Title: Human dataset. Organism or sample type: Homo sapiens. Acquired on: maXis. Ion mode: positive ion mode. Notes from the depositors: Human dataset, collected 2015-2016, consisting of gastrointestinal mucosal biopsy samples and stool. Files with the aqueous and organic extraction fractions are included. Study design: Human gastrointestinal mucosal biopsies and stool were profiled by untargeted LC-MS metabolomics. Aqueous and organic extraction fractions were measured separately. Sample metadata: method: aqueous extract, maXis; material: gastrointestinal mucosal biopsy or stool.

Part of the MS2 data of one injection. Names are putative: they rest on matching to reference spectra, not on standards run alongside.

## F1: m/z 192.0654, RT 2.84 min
{91.0552;211, 101.0385;299 [C8H5+ (C2H5NO3 lost)], 104.0497;353 [C7H6N+ (C3H4O3 lost)], 117.0586;278, 118.0652;810 [C8H8N+ (C2H2O3 lost)], 128.0500;9999 [C9H6N+ (CH2O2 + H2O lost)], 129.0519;1183, 132.0444;2734 [C8H6NO+ from *C1C(O)=Nc2ccccc21], 133.0480;244, 146.0604;9970 [C9H8NO+ (CH2O2 lost)], 147.0631;1228}
ID: Neutral formula C10H9NO3 ([M+H]+); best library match (2-oxo-2,3-dihydro-1H-indol-3-yl)acetic acid, SMILES O=C(O)CC1C(O)=Nc2ccccc21.

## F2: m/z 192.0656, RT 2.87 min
{91.0556;165, 101.0392;312 [C8H5+ (C2H5NO3 lost)], 104.0495;473 [C7H6N+ (C3H4O3 lost)], 117.0574;143, 118.0650;755 [C8H8N+ (C2H2O3 lost)], 128.0502;9477 [C9H6N+ (CH2O2 + H2O lost)], 129.0515;848, 132.0447;2546 [C8H6NO+ from *C1C(O)=Nc2ccccc21], 133.0473;202, 146.0605;9999 [C9H8NO+ (CH2O2 lost)], 147.0628;1047}
ID: Level 2: (2-oxo-2,3-dihydro-1H-indol-3-yl)acetic acid | C10H9NO3 | [M+H]+ | O=C(O)CC1C(O)=Nc2ccccc21

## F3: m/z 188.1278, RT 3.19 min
{91.0547;1265 [C7H7+ (C2H11NO3 lost)], 93.0704;1185 [C7H9+ (C2H9NO3 lost)], 94.0650;1205 [C6H8N+ (C3H10O3 lost)], 95.0761;1374, 96.0482;867, 98.0574;926, 98.0968;1146 [C6H12N+ (C3H6O3 lost)], 108.0773;1415, 109.0557;1116, 110.0591;1604 [C6H8NO+ (C3H10O2 lost)], 110.0970;8056 [C7H12N+ (C2H6O3 lost)], 111.1014;1125, 116.0513;1066, 121.0060;717, 123.0690;2151, 124.0793;697, 130.0984;717, 138.0910;9999 [C8H12NO+ (CH6O2 lost)], 139.0953;1484, 155.0227;767, 156.1014;3457 [C8H14NO2+ (CH4O lost)], 174.1314;707}
ID: C9H18NO3+; most likely C9H17NO3 as [M+H]+. No structure assigned. Estimated probability 0.92.

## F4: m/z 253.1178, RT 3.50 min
{132.0676;470, 133.0764;931 [C8H9N2+], 134.0588;270, 145.0742;302, 146.0837;546, 147.0915;7045 [C9H11N2+], 148.0963;1088, 149.0724;321, 161.0682;376, 161.1068;9999 [C10H13N2+ (C2H4O4 lost)], 162.1116;1368, 163.1204;357, 165.1018;855 [C9H13N2O+ (C3H4O3 lost)], 175.0866;2330 [C10H11N2O+ (C2H6O3 lost)], 189.1022;1227 [C11H13N2O+ (CH2O2 + H2O lost)], 193.0967;855 [C10H13N2O2+ (C2H4O2 lost)], 207.1118;5981 [C11H15N2O2+ (CH2O2 lost)], 208.1137;730, 217.0949;1515, 235.1076;9218 [C12H15N2O3+ (H2O lost)], 236.1100;1393, 253.1180;356 [precursor]}
ID: C12H17N2O4+; most likely C12H16N2O4 as [M+H]+. No structure assigned. Likely class: Diazines. Estimated probability 1.00.
Structure candidates for C12H16N2O4 [M+H]+, most likely first: 3-ethyl-2,5-pyrazinedipropanoic acid, CCc1nc(CCC(=O)O)cnc1CCC(=O)O, p=0.43; Cc1nc(CCC(=O)O)c(C)nc1CCC(=O)O, p=0.11; O=C(O)CCCc1cnc(CCCC(=O)O)cn1 (in silico), p=0.03; other, p=0.43

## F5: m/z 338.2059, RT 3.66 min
{120.0800;867 [C8H10N+], 122.0611;742, 126.0922;1432, 136.0770;1560, 161.1079;1267 [C10H13N2+], 163.0860;5551 [C9H11N2O+], 164.0701;1511 [C9H10NO2+], 166.0845;926, 175.1220;1484 [C11H15N2+], 180.1034;1156, 181.0965;9999 [C9H13N2O2+], 182.0467;745, 182.0987;1182, 196.0961;9193 [C10H14NO3+], 197.0796;2610, 207.1126;752 [C11H15N2O2+], 208.1014;880, 219.1496;1149 [C13H19N2O+], 221.1283;1265 [C12H17N2O2+], 243.1438;913, 320.1948;1064 [C17H26N3O3+ (H2O lost)], 336.1903;1564}
ID: Tentative composition C17H28N3O4+. Estimated probability 0.69.

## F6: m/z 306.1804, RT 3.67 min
{121.0745;2215, 138.0899;1794, 149.0710;5991 [C8H9N2O+], 163.0857;1813 [C9H11N2O+], 167.0824;3464, 168.0875;1743, 173.1082;1824, 181.0963;1941 [C9H13N2O2+], 203.1543;1824 [C13H19N2+], 215.1177;2798 [C13H15N2O+ (C3H9NO2 lost)], 232.1196;1776 [C13H16N2O2+•], 233.1275;4133 [C13H17N2O2+ (C3H7NO lost)], 242.1073;1523, 243.1113;1893 [C14H15N2O2+ (C2H9NO lost)], 243.1484;1644 [C15H19N2O+ (CH5NO2 lost)], 246.1343;2983, 260.1152;2668 [C14H16N2O3+•], 261.1217;1747 [C14H17N2O3+ (C2H7N lost)], 261.1579;3208 [C15H21N2O2+ (CH3NO lost)], 271.1459;1835, 289.1531;9999 [C16H21N2O3+ (NH3 lost)], 306.1806;7065 [precursor]}
ID: Tentative composition C16H24N3O3+. Estimated probability 0.86.

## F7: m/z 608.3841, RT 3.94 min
{120.0809;1097, 133.0857;9999 [C6H13O3+ from *CCOCCOCCO], 134.0887;1340, 152.0715;1472, 164.0717;1208, 175.0969;1340 [C8H15O4+], 177.1109;4145, 180.1007;1764 [C10H14NO2+], 210.1098;1673, 213.1258;1042, 221.1329;1472 [C17H17+], 249.1245;1077, 251.0957;1090, 258.1057;1299, 259.1009;1319 [C8H19O9+], 292.0932;2737 [C15H16O6+•], 320.1926;1034, 321.1414;1188, 404.6926;1201, 591.3575;2658 [C26H55O14+ (NH3 lost)], 592.3641;1125, 606.2722;1500}
ID: HO-PEG13-OH, OCCOCCOCCOCCOCCOCCOCCOCCOCCOCCOCCOCCOCCO; C26H54O14, [M+NH4]+. No standard was run. Likely class: Organooxygen compounds. Estimated probability 1.00.
Structure candidates for C26H54O14 [M+NH4]+, most likely first: HO-PEG13-OH, OCCOCCOCCOCCOCCOCCOCCOCCOCCOCCOCCOCCOCCO, p=1.00; other, p=0.00

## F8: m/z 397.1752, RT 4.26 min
{91.0547;163 [C7H7+], 117.0698;438 [C9H9+], 118.0655;1404 [C8H8N+], 119.0672;167, 130.0648;316 [C9H8N+], 131.0738;458, 132.0798;146, 144.0803;521 [C10H10N+], 146.0961;500 [C10H12N+], 150.0907;240, 162.0911;285 [C10H12NO+], 164.0705;1512 [C9H10NO2+], 190.0863;7006 [C11H12NO2+], 191.0895;911, 211.0941;724, 235.1083;215 [C12H15N2O3+], 247.1069;164 [C13H15N2O3+], 279.1231;196, 351.1693;9999 [C21H23N2O3+ (CH2O2 lost)], 352.1717;2165, 353.1754;317, 397.1771;978 [precursor]}
ID: Formula C22H24N2O5, ion [M+H]+. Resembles Benazeprilat (O=C(O)CN1C(=O)C(NC(CCc2ccccc2)C(=O)O)CCc2ccccc21) but not peak for peak; possibly an isomer.

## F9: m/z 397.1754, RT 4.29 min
{91.0546;229 [C7H7+], 117.0698;704 [C9H9+], 118.0656;1811 [C8H8N+], 120.0805;235 [C8H10N+], 126.0930;225, 130.0656;399 [C9H8N+], 131.0722;505, 144.0814;573 [C10H10N+], 146.0967;548 [C10H12N+], 162.0906;302 [C10H12NO+], 164.0703;1349 [C9H10NO2+], 190.0862;8075 [C11H12NO2+], 191.0885;954, 192.0949;235, 211.0963;323, 235.1066;396 [C12H15N2O3+], 259.1704;253, 287.1651;373, 351.1695;9999 [C21H23N2O3+ (CH2O2 lost)], 352.1725;1847, 353.1743;321, 397.1761;987 [precursor]}
ID: Tentative: Benazeprilat (C22H24N2O5, [M+H]+), O=C(O)CN1C(=O)C(NC(CCc2ccccc2)C(=O)O)CCc2ccccc21, or a close isomer.

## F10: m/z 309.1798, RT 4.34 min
{95.0858;1312 [C7H11+], 110.0466;1305 [C5H6N2O+•], 126.0919;5971 [C7H12NO+], 134.0974;1185, 138.0912;5239 [C8H12NO+], 145.0627;1185, 148.0754;1482 [C9H10NO+], 150.0927;3623, 152.0697;1269 [C8H10NO2+], 166.0852;9999 [C9H12NO2+], 167.0873;2029, 175.0918;1362, 180.1022;1383 [C10H14NO2+], 193.0964;3291 [C10H13N2O2+], 209.1078;1660 [C14H13N2+], 237.0907;1007, 247.0736;2347, 247.1439;3403 [C14H19N2O2+ (C2H6O2 lost)], 249.1628;1106, 275.1398;3838 [C15H19N2O3+ (CH6O lost)], 290.1206;1071, 291.1694;4226 [C16H23N2O3+ (H2O lost)]}
ID: The ion is C16H25N2O4+. Estimated probability 1.00.

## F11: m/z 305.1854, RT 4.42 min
{95.0852;367, 100.0769;269, 108.0815;1260 [C7H10N+], 110.0963;250, 120.0821;1095, 121.0885;834, 122.0946;245, 123.0702;263, 124.0761;1227 [C7H10NO+], 136.0718;242, 138.0910;2008 [C8H12NO+], 158.0584;251, 159.0425;660, 162.0922;748, 166.0853;1097 [C9H12NO2+], 167.0909;482, 168.0997;322, 180.1020;9999 [C10H14NO2+], 181.1059;1056, 245.1647;1898 [C15H21N2O+ (C2H4O2 lost)], 246.1656;424, 305.1864;253 [precursor]}
ID: The ion is C17H25N2O3+. Estimated probability 0.98.

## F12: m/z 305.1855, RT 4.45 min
{95.0864;392, 108.0814;1488 [C7H10N+], 110.0955;242, 120.0813;1248 [C8H10N+], 121.0890;871, 122.0967;354, 124.0764;1543 [C7H10NO+], 138.0916;1675 [C8H12NO+], 148.0740;251, 158.0573;186, 162.0907;812 [C10H12NO+], 166.0864;1647 [C9H12NO2+], 167.0931;506, 168.1004;262, 180.1020;9999 [C10H14NO2+], 181.1055;961, 217.1707;327, 231.1259;203, 232.1323;253, 244.1104;446, 245.1642;1758 [C15H21N2O+ (C2H4O2 lost)], 246.1673;329}
ID: The ion is C17H25N2O3+. Estimated probability 0.98.

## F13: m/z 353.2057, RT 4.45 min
{110.0621;278, 126.0916;619 [C7H12NO+], 136.0762;1300 [C8H10NO+], 137.0827;477, 138.0919;768 [C8H12NO+], 140.0723;260, 140.1064;452 [C8H14NO+], 164.0710;388, 170.1169;1848 [C9H16NO2+], 175.1243;384, 179.1169;282, 184.0963;286, 193.1347;352, 196.0966;9999 [C10H14NO3+], 197.1003;1271, 198.1030;241, 210.1178;236, 211.0962;271, 261.1595;229, 335.1953;265, 351.1348;240, 351.2273;241}
ID: Tentative composition C18H29N2O5+. Estimated probability 0.68.

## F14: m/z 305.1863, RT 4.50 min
{95.0860;359, 108.0816;1257 [C7H10N+], 110.0969;280, 120.0808;1041 [C8H10N+], 121.0888;835, 122.0957;255, 124.0760;1390 [C7H10NO+], 134.0959;236, 138.0914;1636 [C8H12NO+], 148.0770;157, 162.0917;827 [C10H12NO+], 166.0859;1405 [C9H12NO2+], 167.0925;376, 168.0999;295, 180.1021;9999 [C10H14NO2+], 181.1050;888, 211.0743;137, 217.1691;193, 232.1313;164, 245.1640;1727 [C15H21N2O+ (C2H4O2 lost)], 246.1656;249, 305.1850;147 [precursor]}
ID: The ion is C17H25N2O3+. Estimated probability 0.98.

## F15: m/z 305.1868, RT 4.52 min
{95.0866;245, 108.0817;1539, 110.0975;210, 120.0814;854 [C8H10N+], 121.0889;756, 122.0966;221, 124.0764;1487 [C7H10NO+], 138.0918;1531 [C8H12NO+], 139.0945;173, 162.0912;809 [C10H12NO+], 166.0863;1371 [C9H12NO2+], 167.0929;367, 168.1008;243, 180.1026;9999 [C10H14NO2+], 181.1051;699, 200.1423;171, 217.1694;236, 231.1251;168, 232.1330;188, 245.1642;1658 [C15H21N2O+ (C2H4O2 lost)], 246.1672;274, 305.1857;184 [precursor]}
ID: The ion is C17H25N2O3+. Estimated probability 0.98.

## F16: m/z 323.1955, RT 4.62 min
{95.0857;383, 108.0814;7665 [C7H10N+], 109.0835;381, 110.0979;407, 120.0806;644 [C8H10N+], 121.0885;417, 124.0758;1220 [C7H10NO+], 138.0919;1777 [C8H12NO+], 150.0914;778 [C9H12NO+], 156.1010;1516 [C8H14NO2+], 162.0918;1003 [C10H12NO+], 166.0853;2600 [C9H12NO2+], 167.0931;605, 168.1017;5322 [C9H14NO2+], 169.1052;513, 180.1016;9999 [C10H14NO2+], 181.1047;1168, 218.1162;478 [C13H16NO2+], 231.1251;357, 232.1320;364, 245.1634;2458 [C15H21N2O+ (C2H6O3 lost)], 305.1834;857}
ID: Tentative composition C17H27N2O4+. Estimated probability 0.64.

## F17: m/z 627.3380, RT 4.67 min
{138.0909;1451 [C8H12NO+], 166.0854;3283 [C9H12NO2+], 167.0904;818, 168.1019;732 [C9H14NO2+], 180.1008;7524 [C10H14NO2+], 181.1037;1233, 182.0803;724 [C9H12NO3+], 245.1633;2063 [C15H21N2O+], 305.1846;9999 [C17H25N2O3+], 306.1870;2342, 359.1596;622 [C19H23N2O5+], 375.1545;770 [C19H23N2O6+], 466.2281;1185 [C23H34N2O8+•], 467.2331;1177 [C30H31N2O3+], 484.2442;2428 [C26H34N3O6+], 485.2445;876 [C30H33N2O4+], 502.2558;1114, 591.3187;828 [C33H43N4O6+ (2 H2O lost)], 609.3262;682 [C33H45N4O7+ (H2O lost)], 624.0352;679, 625.3134;717, 627.3362;1449 [precursor]}
ID: C33H47N4O8+; most likely C33H46N4O8 as [M+H]+. No structure assigned. Estimated probability 0.96.

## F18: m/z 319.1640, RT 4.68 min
{106.0653;2025 [C7H8N+], 108.0805;1606 [C7H10N+], 120.0808;939 [C8H10N+], 129.0698;999 [C10H9+], 134.0604;2722 [C8H8NO+], 134.0972;1478 [C9H12N+], 135.0670;959, 136.0747;1243 [C8H10NO+], 138.0894;2025, 148.0753;9999 [C9H10NO+], 149.0809;1694, 166.0857;9628 [C9H12NO2+], 176.0704;2654 [C10H10NO2+], 194.0804;7074 [C10H12NO3+], 195.0802;1377 [C14H11O+], 196.0972;1114 [C10H14NO3+], 203.0835;1120, 216.1008;2168 [C13H14NO2+], 230.1169;2080 [C14H16NO2+ (C3H7NO2 lost)], 258.1116;2566 [C15H16NO3+ (C2H7NO lost)], 259.1423;1640 [C15H19N2O2+ (C2H4O2 lost)], 303.1789;959}
ID: C17H23N2O4+; most likely C17H22N2O4 as [M+H]+. No structure assigned. Estimated probability 0.82.

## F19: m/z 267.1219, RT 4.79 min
{121.0662;1085, 135.0476;720, 143.0862;1045 [C11H11+], 147.0448;1634 [C9H7O2+], 147.0796;832 [C10H11O+], 149.0957;1256 [C10H13O+], 151.0378;933, 153.0545;1628 [C8H9O3+], 157.0996;829, 161.0955;866 [C11H13O+], 165.0546;9999 [C9H9O3+], 166.0574;912, 175.0759;832 [C11H11O2+ (C3H8O3 lost)], 185.0936;936, 189.0899;1653 [C12H13O2+ (C2H6O3 lost)], 190.0957;671, 192.1009;787, 203.1075;2375 [C13H15O2+ (CH2O2 + H2O lost)], 207.1008;2851 [C12H15O3+ (C2H4O2 lost)], 221.1165;604 [C13H17O3+ (CH2O2 lost)], 225.1213;890, 231.1025;857 [C14H15O3+ (2 H2O lost)]}
ID: The ion is C14H19O5+. Estimated probability 0.98.

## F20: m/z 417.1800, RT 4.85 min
{107.0492;6088 [C7H7O+], 108.0522;357, 130.0649;2873 [C9H8N+], 131.0689;494, 144.0803;548 [C10H10N+], 146.0605;1304 [C9H8NO+], 166.0875;449, 168.1024;649 [C9H14NO2+], 174.1260;1045, 180.1017;1196 [C10H14NO2+], 188.0697;9999 [C11H10NO2+], 189.0729;1319, 205.0936;347, 206.1153;384, 234.0913;2416 [C16H12NO+], 234.1478;2398, 235.0968;388, 276.1218;411 [C15H18NO4+], 294.1115;6376 [C18H16NO3+], 295.1134;1371, 295.1628;376, 415.2173;399}
ID: C25H25N2O4+; most likely C25H24N2O4 as [M+H]+. No structure assigned. Estimated probability 0.96.

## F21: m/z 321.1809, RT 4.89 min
{108.0814;6459 [C7H10N+], 109.0855;417, 122.0963;387, 126.0919;1888 [C7H12NO+], 132.0801;246, 134.0974;465, 136.0761;6537 [C8H10NO+], 137.0798;506, 148.0770;314, 150.0918;9999 [C9H12NO+], 151.0947;760, 168.1018;7802 [C9H14NO2+], 169.1043;724, 178.0864;3911 [C10H12NO2+], 179.0889;304, 180.1007;294, 196.0957;2534 [C10H14NO3+], 233.1640;892 [C14H21N2O+ (C3H4O3 lost)], 261.1582;826 [C15H21N2O2+ (C2H4O2 lost)], 275.1746;1098 [C16H23N2O2+ (CH2O2 lost)], 285.1600;362, 303.1703;502 [C17H23N2O3+ (H2O lost)]}
ID: C17H25N2O4+; most likely C17H24N2O4 as [M+H]+. No structure assigned. Estimated probability 0.90.

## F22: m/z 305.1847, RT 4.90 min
{95.0870;390, 108.0811;1243 [C7H10N+], 120.0822;624, 121.0895;809, 122.0955;597 [C8H12N+], 124.0757;1793 [C7H10NO+], 125.0808;334, 136.0770;845, 138.0913;1752 [C8H12NO+], 148.0756;388, 150.0923;412, 162.0901;664, 166.0882;1582, 167.0923;435, 168.0992;345, 180.1011;9999 [C10H14NO2+], 181.1041;1448, 185.1099;339, 231.1226;341, 244.1327;356, 245.1636;2300 [C15H21N2O+ (C2H4O2 lost)], 246.1665;419}
ID: The ion is C17H25N2O3+. Estimated probability 0.98.

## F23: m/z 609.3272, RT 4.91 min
{168.1024;1087 [C9H14NO2+], 180.1011;1387 [C10H14NO2+], 299.1378;1098 [C17H19N2O3+], 303.1700;1274 [C17H23N2O3+], 331.1609;1139 [C13H23N4O6+], 343.1638;1933 [C19H23N2O4+], 344.1690;2057 [C16H26NO7+], 345.1789;4409 [C19H25N2O4+], 359.1597;7924 [C19H23N2O5+], 360.1633;3191, 456.2493;1098 [C25H34N3O5+], 466.2310;9999 [C26H32N3O5+], 467.2351;5449 [C30H31N2O3+], 468.2457;3401, 469.2442;1098 [C25H33N4O5+], 470.2625;3491 [C26H36N3O5+], 484.2440;4243 [C26H34N3O6+], 485.2487;2307 [C26H35N3O6+•], 486.2577;2619 [C26H36N3O6+], 591.3163;2412 [C33H43N4O6+ (H2O lost)], 593.3291;1512, 609.3250;4140 [precursor]}
ID: C33H45N4O7+; most likely C33H44N4O7 as [M+H]+. No structure assigned. Estimated probability 0.95.

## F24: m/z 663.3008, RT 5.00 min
{166.0870;5414 [C9H12NO2+], 180.1007;3347, 204.0647;1629 [C11H10NO3+], 305.1858;1245 [C17H25N2O3+], 307.1649;1315 [C16H23N2O4+], 325.1186;5351 [C18H17N2O4+], 337.1182;6977 [C19H17N2O4+], 338.1183;1629, 339.1262;1543, 343.1632;1545 [C19H23N2O4+], 369.1429;1655 [C20H21N2O5+], 450.2003;1634 [C25H28N3O5+], 462.1999;1271 [C26H28N3O5+], 466.1929;2418, 478.1971;1877 [C26H28N3O6+], 490.1941;5537, 491.1992;1577, 522.2203;3073 [C28H32N3O7+], 613.2608;1484, 631.2762;9999 [C34H39N4O8+ (CH4O lost)], 632.2772;3139, 663.3032;1357 [precursor]}
ID: C35H43N4O9+; most likely C35H42N4O9 as [M+H]+. No structure assigned. Likely class: Tetrapyrroles and derivatives. Estimated probability 0.95.
Structure candidates for C35H42N4O9 [M+H]+, most likely first: COC(=O)C1C(=O)c2c([nH]c(Cc3[nH]c(C=O)c(C)c3CCO)c2C)C1c1[nH]c(CC2NC(=O)C(CCO)=C2C)c(C)c1CCC(=O)O (in silico), p=0.22; other, p=0.78

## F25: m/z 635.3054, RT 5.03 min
{180.1019;545 [C10H14NO2+], 271.1446;137, 283.1048;133, 303.1688;135, 305.1848;130, 331.1223;137, 343.1287;2507 [C18H19N2O5+], 343.1633;1960 [C19H23N2O4+], 344.1722;4255 [C19H24N2O4+•], 345.1744;927, 359.1238;307, 450.2008;171, 466.2268;164, 468.2426;322, 469.2544;882 [C23H37N2O8+], 470.2538;268, 492.2091;196, 510.2226;9999 [C27H32N3O7+], 511.2251;2883, 512.2346;1371, 513.2317;409, 635.3044;3000}
ID: C34H43N4O8+; most likely C34H42N4O8 as [M+H]+. No structure assigned. Estimated probability 0.97.
